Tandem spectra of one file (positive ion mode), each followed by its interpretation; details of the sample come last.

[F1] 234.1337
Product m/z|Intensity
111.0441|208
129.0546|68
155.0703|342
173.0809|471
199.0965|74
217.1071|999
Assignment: The ion is C10H20NO5+. RT = 5.0 min.
Peak formulas, by exact mass: m/z 111.0441 C6H7O2+ (loss of C4H13NO3); m/z 129.0546 C6H9O3+ (loss of C4H11NO2); m/z 155.0703 C8H11O3+ (loss of C2H9NO2); m/z 173.0809 C8H13O4+ (loss of C2H7NO); m/z 199.0965 C10H15O4+ (loss of H2O + NH3); m/z 217.1071 C10H17O5+ (loss of NH3)

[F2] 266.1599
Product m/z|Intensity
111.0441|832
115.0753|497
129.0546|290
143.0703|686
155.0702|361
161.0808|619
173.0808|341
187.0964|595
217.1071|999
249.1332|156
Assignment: Likely formula C11H20O6 ([M+NH4]+, ion C11H24NO6+). RT = 5.0 min.
Possible structures for C11H20O6 [M+NH4]+ (probability): 0.15 6-O-[2-(2-hydroxyethoxy)ethyl] 1-O-methyl hexanedioate, COC(=O)CCCCC(=O)OCCOCCO (in silico); 0.03 O=C(O)CCCCCC(=O)OCCOCCO (in silico); 0.82 none of these
Peak formulas, by exact mass: m/z 111.0441 C6H7O2+ (loss of C5H17NO4); m/z 115.0753 C6H11O2+ (loss of C5H13NO4); m/z 129.0546 C6H9O3+ (loss of C5H15NO3); m/z 143.0703 C7H11O3+ (loss of C4H13NO3); m/z 155.0702 C8H11O3+ (loss of C3H13NO3); m/z 161.0808 C7H13O4+ (loss of C4H11NO2); m/z 173.0808 C8H13O4+ (loss of C3H11NO2); m/z 187.0964 C9H15O4+ (loss of C2H9NO2); m/z 217.1071 C10H17O5+ (loss of CH7NO); m/z 249.1332 C11H21O6+ (loss of NH3)

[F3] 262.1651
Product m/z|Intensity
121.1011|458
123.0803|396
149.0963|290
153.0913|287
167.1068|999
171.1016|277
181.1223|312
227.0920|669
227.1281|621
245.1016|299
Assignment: The ion is C12H24NO5+. RT = 5.1 min.
Peak formulas, by exact mass: m/z 121.1011 C9H13+ (loss of C3H11NO5); m/z 123.0803 C8H11O+ (loss of C4H13NO4); m/z 149.0963 C10H13O+ (loss of C2H11NO4); m/z 153.0913 C9H13O2+ (loss of C3H11NO3); m/z 167.1068 C10H15O2+ (loss of C2H9NO3); m/z 171.1016 C9H15O3+ (loss of C3H9NO2); m/z 181.1223 C11H17O2+ (loss of CH7NO3); m/z 227.1281 C12H19O4+ (loss of H2O + NH3)

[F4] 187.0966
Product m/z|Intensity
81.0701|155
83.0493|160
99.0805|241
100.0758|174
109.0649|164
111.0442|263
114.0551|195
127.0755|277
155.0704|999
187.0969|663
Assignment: The ion is C9H15O4+. RT = 5.1 min.
Peak formulas, by exact mass: m/z 81.0701 C6H9+ (loss of C3H6O4); m/z 83.0493 C5H7O+ (loss of C4H8O3); m/z 99.0805 C6H11O+ (loss of C3H4O3); m/z 109.0649 C7H9O+ (loss of C2H6O3); m/z 111.0442 C6H7O2+ (loss of C3H8O2); m/z 127.0755 C7H11O2+ (loss of C2H4O2); m/z 155.0704 C8H11O3+ (loss of CH4O); m/z 187.0969 precursor

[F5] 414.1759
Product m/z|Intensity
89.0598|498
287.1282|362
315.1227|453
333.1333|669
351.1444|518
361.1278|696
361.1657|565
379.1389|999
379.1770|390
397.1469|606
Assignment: Likely formula C19H24O9 ([M+NH4]+, ion C19H28NO9+). RT = 5.1 min.
Peak formulas, by exact mass: m/z 89.0598 C4H9O2+; m/z 287.1282 C17H19O4+ (loss of C2H9NO5); m/z 315.1227 C18H19O5+ (loss of CH9NO4); m/z 333.1333 C18H21O6+ (loss of CH7NO3); m/z 351.1444 C18H23O7+ (loss of CH5NO2); m/z 361.1278 C19H21O7+ (loss of 2 H2O + NH3); m/z 379.1389 C19H23O8+ (loss of H2O + NH3)

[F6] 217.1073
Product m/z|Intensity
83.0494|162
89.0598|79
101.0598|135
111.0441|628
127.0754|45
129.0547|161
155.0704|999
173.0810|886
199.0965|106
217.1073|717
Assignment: The ion is C10H17O5+. Possibly formed in the source. RT = 5.1 min.
Peak formulas, by exact mass: m/z 83.0494 C5H7O+ (loss of C5H10O4); m/z 89.0598 C4H9O2+ (loss of C6H8O3); m/z 101.0598 C5H9O2+ (loss of C5H8O3); m/z 111.0441 C6H7O2+ (loss of C4H10O3); m/z 127.0754 C7H11O2+ (loss of C3H6O3); m/z 129.0547 C6H9O3+ (loss of C4H8O2); m/z 155.0704 C8H11O3+ (loss of C2H6O2); m/z 173.0810 C8H13O4+ (loss of C2H4O); m/z 199.0965 C10H15O4+ (loss of H2O); m/z 217.1073 precursor

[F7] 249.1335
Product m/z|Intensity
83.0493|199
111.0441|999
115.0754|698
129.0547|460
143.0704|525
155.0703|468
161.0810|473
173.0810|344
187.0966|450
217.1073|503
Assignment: Likely formula C11H20O6 ([M+H]+, ion C11H21O6+). RT = 5.1 min.
Possible structures for C11H20O6 [M+H]+ (probability): 0.13 6-O-[2-(2-hydroxyethoxy)ethyl] 1-O-methyl hexanedioate, COC(=O)CCCCC(=O)OCCOCCO (in silico); 0.04 O=C(O)CCCCCC(=O)OCCOCCO (in silico); 0.83 none of these
Peak formulas, by exact mass: m/z 83.0493 C5H7O+ (loss of C6H14O5); m/z 111.0441 C6H7O2+ (loss of C5H14O4); m/z 115.0754 C6H11O2+ (loss of C5H10O4); m/z 129.0547 C6H9O3+ (loss of C5H12O3); m/z 143.0704 C7H11O3+ (loss of C4H10O3); m/z 155.0703 C8H11O3+ (loss of C3H10O3); m/z 161.0810 C7H13O4+ (loss of C4H8O2); m/z 173.0810 C8H13O4+ (loss of C3H8O2); m/z 187.0966 C9H15O4+ (loss of C2H6O2); m/z 217.1073 C10H17O5+ (loss of CH4O)

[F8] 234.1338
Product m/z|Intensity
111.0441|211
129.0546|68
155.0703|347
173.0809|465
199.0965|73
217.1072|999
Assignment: The ion is C10H20NO5+. RT = 5.1 min.
Peak formulas, by exact mass: m/z 111.0441 C6H7O2+ (loss of C4H13NO3); m/z 129.0546 C6H9O3+ (loss of C4H11NO2); m/z 155.0703 C8H11O3+ (loss of C2H9NO2); m/z 173.0809 C8H13O4+ (loss of C2H7NO); m/z 199.0965 C10H15O4+ (loss of H2O + NH3); m/z 217.1072 C10H17O5+ (loss of NH3)

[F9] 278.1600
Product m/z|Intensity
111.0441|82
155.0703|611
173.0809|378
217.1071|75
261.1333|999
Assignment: The ion is C12H24NO6+. RT = 5.2 min.
Peak formulas, by exact mass: m/z 111.0441 C6H7O2+ (loss of C6H17NO4); m/z 173.0809 C8H13O4+ (loss of C4H11NO2); m/z 217.1071 C10H17O5+ (loss of C2H7NO); m/z 261.1333 C12H21O6+ (loss of NH3)

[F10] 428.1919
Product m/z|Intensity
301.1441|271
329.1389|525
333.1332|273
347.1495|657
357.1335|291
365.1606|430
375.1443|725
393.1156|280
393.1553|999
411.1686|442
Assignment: Likely formula C20H26O9 ([M+NH4]+, ion C20H30NO9+). RT = 5.2 min.
Peak formulas, by exact mass: m/z 301.1441 C18H21O4+ (loss of C2H9NO5); m/z 329.1389 C19H21O5+ (loss of CH9NO4); m/z 333.1332 C18H21O6+ (loss of C2H9NO3); m/z 347.1495 C19H23O6+ (loss of CH7NO3); m/z 357.1335 C20H21O6+ (loss of H9NO3); m/z 365.1606 C19H25O7+ (loss of CH5NO2); m/z 375.1443 C20H23O7+ (loss of 2 H2O + NH3); m/z 393.1553 C20H25O8+ (loss of H2O + NH3)

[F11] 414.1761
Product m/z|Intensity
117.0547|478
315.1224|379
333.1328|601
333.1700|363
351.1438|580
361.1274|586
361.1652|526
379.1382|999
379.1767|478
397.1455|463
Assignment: Likely formula C19H24O9 ([M+NH4]+, ion C19H28NO9+). RT = 5.2 min.
Peak formulas, by exact mass: m/z 117.0547 C5H9O3+; m/z 315.1224 C18H19O5+ (loss of CH9NO4); m/z 333.1328 C18H21O6+ (loss of CH7NO3); m/z 351.1438 C18H23O7+ (loss of CH5NO2); m/z 361.1274 C19H21O7+ (loss of 2 H2O + NH3); m/z 379.1382 C19H23O8+ (loss of H2O + NH3)

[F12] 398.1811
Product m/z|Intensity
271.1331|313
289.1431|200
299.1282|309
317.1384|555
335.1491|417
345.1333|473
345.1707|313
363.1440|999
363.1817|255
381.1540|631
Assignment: Likely formula C19H24O8 ([M+NH4]+, ion C19H28NO8+). RT = 5.2 min.
Peak formulas, by exact mass: m/z 271.1331 C17H19O3+ (loss of C2H9NO5); m/z 289.1431 C17H21O4+ (loss of C2H7NO4); m/z 299.1282 C18H19O4+ (loss of CH9NO4); m/z 317.1384 C18H21O5+ (loss of CH7NO3); m/z 335.1491 C18H23O6+ (loss of CH5NO2); m/z 345.1333 C19H21O6+ (loss of 2 H2O + NH3); m/z 363.1440 C19H23O7+ (loss of H2O + NH3); m/z 381.1540 C19H25O8+ (loss of NH3)

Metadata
Source given for the study: environmental samples
Mass spectrometer: Q Exactive
Study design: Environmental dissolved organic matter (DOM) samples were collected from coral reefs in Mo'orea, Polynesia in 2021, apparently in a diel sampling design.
Setting: coral reef
Material: reef water dissolved organic matter
Study: Moorea2021 Diel PearlJam Recharge
Accession: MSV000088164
